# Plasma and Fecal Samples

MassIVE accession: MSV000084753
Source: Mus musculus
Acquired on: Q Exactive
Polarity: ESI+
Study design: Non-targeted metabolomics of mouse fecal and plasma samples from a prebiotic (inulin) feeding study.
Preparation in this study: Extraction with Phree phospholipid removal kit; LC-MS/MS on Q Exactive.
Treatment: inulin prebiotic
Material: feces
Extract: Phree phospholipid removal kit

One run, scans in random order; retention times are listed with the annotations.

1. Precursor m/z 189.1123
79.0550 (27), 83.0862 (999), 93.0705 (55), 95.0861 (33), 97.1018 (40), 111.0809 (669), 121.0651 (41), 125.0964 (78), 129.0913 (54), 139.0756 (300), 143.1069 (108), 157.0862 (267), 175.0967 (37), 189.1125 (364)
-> Composition C9H17O4+; not identified further. (p = 1.00). It comes off at 303 s.
Peak assignments: 189.1125 precursor; 157.0862 C8H13O3+; 143.1069 C8H15O2+; 139.0756 C8H11O2+; 129.0913 C7H13O2+; 125.0964 C8H13O+; 121.0651 C8H9O+; 111.0809 C7H11O+; 97.1018 C7H13+; 93.0705 C7H9+; 83.0862 C6H11+

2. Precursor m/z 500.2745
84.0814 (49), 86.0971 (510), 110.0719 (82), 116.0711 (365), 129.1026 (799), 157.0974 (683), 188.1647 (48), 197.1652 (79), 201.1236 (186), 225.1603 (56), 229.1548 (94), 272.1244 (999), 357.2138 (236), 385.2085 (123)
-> Likely formula C22H37N5O8 ([M+H]+, ion C22H38N5O8+). (p = 1.00). It comes off at 233 s.
Peak assignments: 385.2085 C17H29N4O6+; 357.2138 C16H29N4O5+; 272.1244 C11H18N3O5+; 229.1548 C11H21N2O3+; 225.1603 C12H21N2O2+; 201.1236 C9H17N2O3+; 197.1652 C11H21N2O+; 188.1647 C10H22NO2+; 157.0974 C7H13N2O2+; 129.1026 C6H13N2O+; 116.0711 C5H10NO2+; 110.0719 C5H8N3+; 86.0971 C5H12N+; 84.0814 C5H10N+

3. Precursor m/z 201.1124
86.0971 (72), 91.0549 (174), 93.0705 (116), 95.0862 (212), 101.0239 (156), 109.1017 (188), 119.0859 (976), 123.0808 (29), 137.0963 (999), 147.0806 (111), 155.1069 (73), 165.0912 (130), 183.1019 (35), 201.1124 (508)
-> Composition C10H17O4+; not identified further. (p = 1.00). It comes off at 253 s.
Peak assignments: 201.1124 precursor; 165.0912 C10H13O2+; 155.1069 C9H15O2+; 147.0806 C10H11O+; 137.0963 C9H13O+; 119.0859 C9H11+; 109.1017 C8H13+; 101.0239 C4H5O3+; 95.0862 C7H11+; 93.0705 C7H9+; 91.0549 C7H7+

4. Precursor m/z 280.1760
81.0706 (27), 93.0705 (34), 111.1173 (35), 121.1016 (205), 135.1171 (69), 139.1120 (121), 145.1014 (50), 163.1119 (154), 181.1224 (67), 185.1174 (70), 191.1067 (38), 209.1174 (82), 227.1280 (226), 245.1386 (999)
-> Likely formula C12H22O6 ([M+NH4]+, ion C12H26NO6+). (p = 0.99). It comes off at 242 s.
Peak assignments: 245.1386 C12H21O5+; 227.1280 C12H19O4+; 209.1174 C12H17O3+; 185.1174 C10H17O3+; 181.1224 C11H17O2+; 163.1119 C11H15O+; 145.1014 C11H13+; 139.1120 C9H15O+; 135.1171 C10H15+; 121.1016 C9H13+

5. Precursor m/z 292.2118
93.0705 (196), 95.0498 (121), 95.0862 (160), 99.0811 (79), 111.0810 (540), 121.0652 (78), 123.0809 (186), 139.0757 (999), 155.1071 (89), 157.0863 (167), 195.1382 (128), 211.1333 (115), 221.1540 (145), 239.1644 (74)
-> Likely formula C14H26O5 ([M+NH4]+, ion C14H30NO5+). (p = 0.93). It comes off at 280 s.
Peak assignments: 239.1644 C14H23O3+; 221.1540 C14H21O2+; 211.1333 C12H19O3+; 195.1382 C12H19O2+; 157.0863 C8H13O3+; 155.1071 C9H15O2+; 139.0757 C8H11O2+; 123.0809 C8H11O+; 121.0652 C8H9O+; 111.0810 C7H11O+; 99.0811 C6H11O+; 95.0862 C7H11+; 95.0498 C6H7O+; 93.0705 C7H9+
Candidates for C14H26O5 [M+NH4]+, with the chance of each: 0.15 CCCCCC(O)C1CC(O)C(CCCC(=O)O)O1; 0.85 other

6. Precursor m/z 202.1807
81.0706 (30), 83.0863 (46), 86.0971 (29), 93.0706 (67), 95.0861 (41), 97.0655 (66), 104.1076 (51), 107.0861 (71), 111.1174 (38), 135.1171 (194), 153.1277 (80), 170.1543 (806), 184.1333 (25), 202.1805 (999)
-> Level 3: related to the [M+H]+ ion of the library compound, CCCC(C)CC(CN)CC(=O)O, with +CH2 (+14.0157 Da). Ion C11H24NO2+, neutral C11H23NO2. The link is tentative. It comes off at 277 s.
Peak assignments: 202.1805 precursor; 170.1543 C10H20NO+; 153.1277 C10H17O+; 135.1171 C10H15+; 111.1174 C8H15+; 107.0861 C8H11+; 97.0655 C6H9O+; 95.0861 C7H11+; 93.0706 C7H9+; 83.0863 C6H11+; 81.0706 C6H9+

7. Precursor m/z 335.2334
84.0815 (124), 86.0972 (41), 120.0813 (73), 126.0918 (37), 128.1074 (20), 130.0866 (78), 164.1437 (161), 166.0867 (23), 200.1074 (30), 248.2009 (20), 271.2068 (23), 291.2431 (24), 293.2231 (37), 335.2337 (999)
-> Likely formula C19H30N2O3 ([M+H]+, ion C19H31N2O3+). (p = 0.82). It comes off at 284 s.
Peak assignments: 335.2337 precursor; 293.2231 C17H29N2O2+; 291.2431 C18H31N2O+; 248.2009 C16H26NO+; 166.0867 C9H12NO2+; 164.1437 C11H18N+; 130.0866 C6H12NO2+; 128.1074 C7H14NO+; 126.0918 C7H12NO+; 120.0813 C8H10N+; 86.0972 C5H12N+; 84.0815 C5H10N+

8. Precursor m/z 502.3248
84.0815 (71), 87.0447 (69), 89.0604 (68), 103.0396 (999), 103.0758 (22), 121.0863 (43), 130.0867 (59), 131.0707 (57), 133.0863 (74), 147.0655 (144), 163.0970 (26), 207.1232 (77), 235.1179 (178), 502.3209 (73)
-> Likely formula C22H44O11 ([M+NH4]+, ion C22H48NO11+). (p = 0.97). It comes off at 304 s.
Peak assignments: 502.3209 precursor; 235.1179 C10H19O6+; 207.1232 C9H19O5+; 147.0655 C6H11O4+; 133.0863 C6H13O3+; 131.0707 C6H11O3+; 121.0863 C5H13O3+; 103.0396 C4H7O3+; 89.0604 C4H9O2+; 87.0447 C4H7O2+
Candidates for C22H44O11 [M+NH4]+, with the chance of each: 0.34 CC(C)(C)OC(=O)COCCOCCOCCOCCOCCOCCOCCOCCO; 0.06 COCCOCCOCCOCCOCCOCCOCCOCCOCC(=O)OC(C)C (in silico); 0.60 other

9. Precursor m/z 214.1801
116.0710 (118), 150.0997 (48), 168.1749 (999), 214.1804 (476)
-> Likely formula C12H23NO2 ([M+H]+, ion C12H24NO2+). Likely class: Carboxylic acids and derivatives. (p = 0.99). It comes off at 286 s.
Peak assignments: 214.1804 precursor; 168.1749 C11H22N+; 116.0710 C5H10NO2+
Candidates for C12H23NO2 [M+H]+, with the chance of each: 0.09 1-(3-methylbutylamino)cyclohexane-1-carboxylic acid, CC(C)CCNC1(C(=O)O)CCCCC1; 0.05 1-heptan-2-ylpyrrolidine-2-carboxylic acid, CCCCCC(C)N1CCCC1C(=O)O; 0.05 CCC=CCCCNC(C(=O)O)C(C)C; 0.81 other

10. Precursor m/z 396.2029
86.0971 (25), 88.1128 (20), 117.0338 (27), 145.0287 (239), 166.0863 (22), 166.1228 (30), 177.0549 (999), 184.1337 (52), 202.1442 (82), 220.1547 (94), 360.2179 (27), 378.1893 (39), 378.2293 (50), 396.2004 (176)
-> Composition C20H30NO7+; not identified further. Likely class: Cinnamic acids and derivatives. (p = 0.98). It comes off at 271 s.
Peak assignments: 396.2004 precursor; 220.1547 C10H22NO4+; 202.1442 C10H20NO3+; 184.1337 C10H18NO2+; 177.0549 C10H9O3+; 145.0287 C9H5O2+

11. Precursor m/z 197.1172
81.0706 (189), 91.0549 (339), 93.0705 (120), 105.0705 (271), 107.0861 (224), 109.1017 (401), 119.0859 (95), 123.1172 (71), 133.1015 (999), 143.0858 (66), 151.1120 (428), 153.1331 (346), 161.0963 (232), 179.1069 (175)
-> Composition C11H17O3+; not identified further. (p = 1.00). It comes off at 270 s.
Peak assignments: 179.1069 C11H15O2+; 161.0963 C11H13O+; 151.1120 C10H15O+; 143.0858 C11H11+; 133.1015 C10H13+; 123.1172 C9H15+; 119.0859 C9H11+; 109.1017 C8H13+; 107.0861 C8H11+; 105.0705 C8H9+; 93.0705 C7H9+; 91.0549 C7H7+; 81.0706 C6H9+

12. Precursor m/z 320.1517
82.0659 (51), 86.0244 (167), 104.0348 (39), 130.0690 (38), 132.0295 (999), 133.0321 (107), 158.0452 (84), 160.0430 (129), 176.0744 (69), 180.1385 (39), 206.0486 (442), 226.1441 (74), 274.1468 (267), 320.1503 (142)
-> Likely formula C14H25NO5S ([M+H]+, ion C14H26NO5S+). Likely class: Carboxylic acids and derivatives. (p = 0.92). It comes off at 275 s.
Peak assignments: 320.1503 precursor; 274.1468 C13H24NO3S+; 226.1441 C12H20NO3+; 206.0486 C7H12NO4S+; 176.0744 C7H14NO2S+; 160.0430 C6H10NO2S+; 158.0452 C6H8NO4+; 132.0295 C4H6NO4+; 86.0244 C3H4NO2+; 82.0659 C5H8N+
Candidates for C14H25NO5S [M+H]+, with the chance of each: 0.17 CCCCCC(=O)CC(NC(CCSC)C(=O)O)C(=O)O (in silico); 0.83 other

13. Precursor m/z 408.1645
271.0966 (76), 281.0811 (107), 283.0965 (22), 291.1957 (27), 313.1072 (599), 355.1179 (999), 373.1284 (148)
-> Likely formula C20H22O8 ([M+NH4]+, ion C20H26NO8+). (p = 0.97). It comes off at 308 s.
Peak assignments: 373.1284 C20H21O7+; 355.1179 C20H19O6+; 313.1072 C18H17O5+; 281.0811 C17H13O4+; 271.0966 C16H15O4+
Candidates for C20H22O8 [M+NH4]+, with the chance of each: 0.19 COc1cc(CCC(=O)O)cc(-c2cc(CCC(=O)O)cc(OC)c2O)c1O; 0.81 other

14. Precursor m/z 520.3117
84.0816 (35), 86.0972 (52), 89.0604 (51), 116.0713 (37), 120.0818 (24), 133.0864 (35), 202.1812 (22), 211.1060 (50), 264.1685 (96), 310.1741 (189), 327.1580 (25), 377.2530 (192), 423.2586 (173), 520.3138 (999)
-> Likely formula C24H43N5O6 ([M+Na]+, ion C24H43N5NaO6+). Another ion of the same compound would help confirm this. (p = 0.91). It comes off at 276 s.
Peak assignments: 520.3138 precursor; 423.2586 C19H36N4NaO5+; 377.2530 C18H34N4NaO3+; 327.1580 C18H24NaO4+; 211.1060 C8H16N2NaO3+; 202.1812 C11H24NO2+; 120.0818 C8H10N+; 116.0713 C5H10NO2+; 86.0972 C5H12N+; 84.0816 C5H10N+

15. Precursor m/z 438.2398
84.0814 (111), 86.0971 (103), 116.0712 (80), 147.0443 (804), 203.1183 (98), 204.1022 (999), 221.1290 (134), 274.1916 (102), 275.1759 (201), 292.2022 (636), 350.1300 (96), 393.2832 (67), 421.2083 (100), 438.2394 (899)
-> Composition C25H32N3O4+; not identified further. (p = 1.00). It comes off at 254 s.
Peak assignments: 438.2394 precursor; 292.2022 C16H26N3O2+; 275.1759 C16H23N2O2+; 274.1916 C16H24N3O+; 221.1290 C12H17N2O2+; 204.1022 C12H14NO2+; 203.1183 C12H15N2O+; 147.0443 C9H7O2+; 116.0712 C5H10NO2+; 86.0971 C5H12N+; 84.0814 C5H10N+

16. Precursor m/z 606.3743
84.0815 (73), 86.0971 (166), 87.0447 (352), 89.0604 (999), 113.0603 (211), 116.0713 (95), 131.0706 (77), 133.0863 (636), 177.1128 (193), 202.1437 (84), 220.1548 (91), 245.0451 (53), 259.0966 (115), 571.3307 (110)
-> Likely formula C26H52O14 ([M+NH4]+, ion C26H56NO14+). (p = 0.92). It comes off at 269 s.
Peak assignments: 259.0966 C15H15O4+; 245.0451 C13H9O5+; 220.1548 C10H22NO4+; 202.1437 C10H20NO3+; 177.1128 C8H17O4+; 133.0863 C6H13O3+; 131.0706 C6H11O3+; 113.0603 C6H9O2+; 89.0604 C4H9O2+; 87.0447 C4H7O2+
Candidates for C26H52O14 [M+NH4]+, with the chance of each: 0.27 COC(=O)CCOCCOCCOCCOCCOCCOCCOCCOCCOCCOCCOCCO; 0.04 OCCOCCOCCOCCOCCOCCOC=COCCOCCOCCOCCOCCOCCO (in silico); 0.03 CC(=O)OCCOCCOCCOCCOCCOCCOCCOCCOCCOCCOCCOCCO (in silico); 0.66 other

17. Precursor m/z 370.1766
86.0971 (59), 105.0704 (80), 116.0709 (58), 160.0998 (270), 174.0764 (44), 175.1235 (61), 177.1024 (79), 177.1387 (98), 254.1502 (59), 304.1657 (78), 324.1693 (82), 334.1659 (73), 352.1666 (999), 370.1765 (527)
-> Likely formula C20H23N3O4 ([M+H]+, ion C20H24N3O4+). (p = 0.76). It comes off at 237 s.
Peak assignments: 370.1765 precursor; 352.1666 C20H22N3O3+; 304.1657 C16H22N3O3+; 254.1502 C12H20N3O3+; 177.1387 C11H17N2+; 177.1024 C10H13N2O+; 175.1235 C11H15N2+; 174.0764 C7H12NO4+; 160.0998 C10H12N2+•; 116.0709 C5H10NO2+; 105.0704 C8H9+; 86.0971 C5H12N+

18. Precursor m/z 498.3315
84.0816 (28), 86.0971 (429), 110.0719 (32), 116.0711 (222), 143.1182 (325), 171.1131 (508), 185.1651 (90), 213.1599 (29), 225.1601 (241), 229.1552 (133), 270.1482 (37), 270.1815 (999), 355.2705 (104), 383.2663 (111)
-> Likely formula C24H43N5O6 ([M+H]+, ion C24H44N5O6+). (p = 0.99). It comes off at 275 s.
Peak assignments: 383.2663 C19H35N4O4+; 355.2705 C18H35N4O3+; 270.1815 C13H24N3O3+; 229.1552 C11H21N2O3+; 225.1601 C12H21N2O2+; 185.1651 C10H21N2O+; 171.1131 C8H15N2O2+; 143.1182 C7H15N2O+; 116.0711 C5H10NO2+; 86.0971 C5H12N+

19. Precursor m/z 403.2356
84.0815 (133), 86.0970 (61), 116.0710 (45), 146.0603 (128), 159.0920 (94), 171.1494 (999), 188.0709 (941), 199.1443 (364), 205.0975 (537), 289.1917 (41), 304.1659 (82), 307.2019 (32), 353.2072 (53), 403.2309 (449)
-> Likely formula C21H30N4O4 ([M+H]+, ion C21H31N4O4+). (p = 0.96). It comes off at 247 s.
Peak assignments: 403.2309 precursor; 304.1659 C16H22N3O3+; 289.1917 C17H25N2O2+; 205.0975 C11H13N2O2+; 199.1443 C10H19N2O2+; 188.0709 C11H10NO2+; 171.1494 C9H19N2O+; 159.0920 C10H11N2+; 146.0603 C9H8NO+; 116.0710 C5H10NO2+; 86.0970 C5H12N+; 84.0815 C5H10N+
Candidates for C21H30N4O4 [M+H]+, with the chance of each: 0.30 CC(C)C(N)C(=O)NC(C(=O)NC(Cc1c[nH]c2ccccc12)C(=O)O)C(C)C; 0.70 other

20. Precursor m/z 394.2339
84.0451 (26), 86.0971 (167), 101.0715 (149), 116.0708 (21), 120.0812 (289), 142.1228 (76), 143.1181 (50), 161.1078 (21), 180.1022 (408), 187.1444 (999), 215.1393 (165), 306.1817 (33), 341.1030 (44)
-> Likely formula C20H31N3O5 ([M+H]+, ion C20H32N3O5+). Likely class: Polypeptides. (p = 0.99). It comes off at 284 s.
Peak assignments: 215.1393 C10H19N2O3+; 187.1444 C9H19N2O2+; 180.1022 C10H14NO2+; 143.1181 C7H15N2O+; 142.1228 C8H16NO+; 120.0812 C8H10N+; 101.0715 C4H9N2O+; 86.0971 C5H12N+
Candidates for C20H31N3O5 [M+H]+, with the chance of each: 0.12 COC(=O)C(Cc1ccccc1)NC(=O)C(CC(C)C)NC(=O)C(N)C(C)O (in silico); 0.05 CCC(C)C(NC(=O)C(N)C(C)O)C(=O)NC(Cc1ccccc1)C(=O)OC (in silico); 0.83 other

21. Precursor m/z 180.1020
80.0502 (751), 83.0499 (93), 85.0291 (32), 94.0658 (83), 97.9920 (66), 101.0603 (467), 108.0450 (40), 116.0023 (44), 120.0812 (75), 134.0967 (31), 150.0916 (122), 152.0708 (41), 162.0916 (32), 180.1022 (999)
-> Composition C10H14NO2+; not identified further. (p = 0.96). It comes off at 310 s.
Peak assignments: 180.1022 precursor; 162.0916 C10H12NO+; 152.0708 C8H10NO2+; 150.0916 C9H12NO+; 134.0967 C9H12N+; 120.0812 C8H10N+; 108.0450 C6H6NO+; 101.0603 C5H9O2+; 94.0658 C6H8N+; 85.0291 C4H5O2+; 83.0499 C5H7O+; 80.0502 C5H6N+

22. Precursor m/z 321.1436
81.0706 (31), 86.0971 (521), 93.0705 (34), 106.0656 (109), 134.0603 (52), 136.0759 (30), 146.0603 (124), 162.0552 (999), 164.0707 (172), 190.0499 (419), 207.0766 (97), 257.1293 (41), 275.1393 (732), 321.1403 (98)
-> Likely formula C16H20N2O5 ([M+H]+, ion C16H21N2O5+). Likely class: Carboxylic acids and derivatives. (p = 0.95). It comes off at 268 s.
Peak assignments: 275.1393 C15H19N2O3+; 257.1293 C15H17N2O2+; 207.0766 C10H11N2O3+; 190.0499 C10H8NO3+; 164.0707 C9H10NO2+; 162.0552 C9H8NO2+; 146.0603 C9H8NO+; 134.0603 C8H8NO+; 106.0656 C7H8N+; 86.0971 C5H12N+

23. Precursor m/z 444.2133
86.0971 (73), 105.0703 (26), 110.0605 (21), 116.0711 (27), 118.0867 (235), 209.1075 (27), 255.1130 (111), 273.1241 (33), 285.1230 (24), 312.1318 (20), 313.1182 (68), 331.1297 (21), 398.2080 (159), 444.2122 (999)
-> Tentative composition C23H30N3O6+. Likely class: Carboxylic acids and derivatives. (p = 0.82). It comes off at 294 s.
Peak assignments: 444.2122 precursor; 398.2080 C22H28N3O4+; 331.1297 C17H19N2O5+; 313.1182 C17H17N2O4+; 285.1230 C16H17N2O3+; 273.1241 C15H17N2O3+; 255.1130 C15H15N2O2+; 209.1075 C14H13N2+; 118.0867 C5H12NO2+; 116.0711 C5H10NO2+; 110.0605 C6H8NO+; 105.0703 C8H9+; 86.0971 C5H12N+
Candidates for C23H29N3O6 [M+H]+, with the chance of each: 0.50 CC(C)CC(NC(Cc1cncn1C(Cc1ccccc1)C1=COCO1)C(=O)O)C(=O)O; 0.50 other

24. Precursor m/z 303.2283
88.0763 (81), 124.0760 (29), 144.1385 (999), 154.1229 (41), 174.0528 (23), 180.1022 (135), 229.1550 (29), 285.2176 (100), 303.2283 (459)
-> Likely formula C15H30N2O4 ([M+H]+, ion C15H31N2O4+). (p = 0.99). It comes off at 275 s.
Peak assignments: 303.2283 precursor; 285.2176 C15H29N2O3+; 154.1229 C9H16NO+; 144.1385 C8H18NO+; 88.0763 C4H10NO+

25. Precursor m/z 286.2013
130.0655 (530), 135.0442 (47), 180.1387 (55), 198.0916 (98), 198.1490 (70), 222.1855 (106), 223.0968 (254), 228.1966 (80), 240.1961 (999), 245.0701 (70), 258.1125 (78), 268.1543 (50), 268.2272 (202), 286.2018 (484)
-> Composition C15H28NO4+; not identified further. Likely class: Carboxylic acids and derivatives. (p = 1.00). It comes off at 272 s.
Peak assignments: 286.2018 precursor; 240.1961 C14H26NO2+; 228.1966 C13H26NO2+; 222.1855 C14H24NO+; 198.1490 C11H20NO2+; 180.1387 C11H18NO+; 135.0442 C8H7O2+; 130.0655 C9H8N+
